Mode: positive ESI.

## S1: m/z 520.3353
54.9845 3
87.0446 4 C4H7O2+
89.0597 100 C4H9O2+
106.9661 3
133.0860 56 C6H13O3+
134.0901 4
138.8934 4
177.1129 11 C8H17O4+
184.0752 5
221.1390 3 C10H21O5+
221.8800 3
327.2094 6
399.4780 4
478.5549 4
513.9468 4
Call: C22H46O12, [M+NH4]+: undecaethylene glycol or an isomer (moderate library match). OCCOCCOCCOCCOCCOCCOCCOCCOCCOCCOCCO. (Organooxygen compounds). Retention 2.3 min.

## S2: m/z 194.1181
55.9350 3
58.0656 20 C3H8N+
83.9303 2
89.0603 6
98.9872 2
107.0500 3 C7H7O+ loss of C4H9NO
107.0864 2
109.9594 3
113.9650 12
119.9524 2
121.1019 4 C9H13+ loss of C2H3NO2
125.9656 2
126.9729 4
131.9524 6
131.9755 3
135.0443 48 C8H7O2+ loss of C3H9N
136.0485 3
137.0974 5
142.9683 2
148.9791 2
149.1338 2
149.9633 5
154.9430 2
170.9745 2
172.9553 8
172.9800 7
190.9661 2
194.1177 100 C11H16NO2+ precursor
Call: Ion C11H16NO2+, likely [M+H]+ of C11H15NO2; structure open. Confidence 0.93. Retention 3.3 min.

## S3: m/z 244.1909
55.0549 2
57.0706 2
67.0549 2
69.0705 2
74.0602 13 C3H8NO+
81.0699 10 C6H9+
83.0855 9 C6H11+
93.0703 4
95.0863 6 C7H11+
97.0657 2
97.1020 6 C7H13+
100.0762 2
107.0866 8 C8H11+
121.1025 5
125.0968 3
163.1478 12 C12H19+ loss of CH7NO3
180.1746 27 C12H22N+ loss of CH2O2 + H2O
181.1605 5
181.1796 3
198.1868 3
208.1723 5
220.9083 4
226.1591 6
226.1800 100 C13H24NO2+ loss of H2O
226.2198 10
227.1834 18
228.2342 2
240.9123 2
Call: Ion C13H26NO3+, likely [M+H]+ of C13H25NO3; structure open. Confidence 0.91. Retention 3.6 min.

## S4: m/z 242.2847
57.0703 52 C4H9+
66.9866 5
71.0857 36 C5H11+
83.0580 4
85.1019 18 C6H13+
89.0308 4
89.0366 4
91.9258 6
150.1670 5
162.0096 8
192.9124 8
218.9137 5
220.8905 5
220.9094 29
226.2179 9
242.2842 100 C16H36N+ precursor
Call: The ion is C16H36N+. Likely class: Organonitrogen compounds. Confidence 1.00. Retention 3.9 min.

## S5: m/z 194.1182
55.9352 2
57.0705 13 C4H9+
58.0656 16 C3H8N+
81.0705 2 C6H9+
89.0604 5
107.0500 2
107.0864 2
109.9598 3
112.9677 2
113.9652 9
119.9528 2
121.1028 2
125.9658 7
126.9735 3
131.9524 6
131.9751 3
135.0443 54 C8H7O2+ loss of C3H9N
135.1181 3 C10H15+ loss of CHNO2
136.0493 6
139.0407 3
140.9523 2
148.9785 3
149.0612 3
149.9635 8
167.9736 2
172.9541 2
172.9802 7
194.1179 100 C11H16NO2+ precursor
Call: Ion C11H16NO2+, likely [M+H]+ of C11H15NO2; structure open. Confidence 0.93. Retention 4.0 min.

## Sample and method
Species: Homo sapiens
Mass spectrometer: Q Exactive
Preparation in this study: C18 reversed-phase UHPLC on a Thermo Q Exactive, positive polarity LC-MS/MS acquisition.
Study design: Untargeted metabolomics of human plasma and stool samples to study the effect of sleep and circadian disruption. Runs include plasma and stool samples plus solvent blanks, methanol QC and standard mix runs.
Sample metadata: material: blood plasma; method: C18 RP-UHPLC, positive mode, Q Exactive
Project: ONR HumanStudy
MassIVE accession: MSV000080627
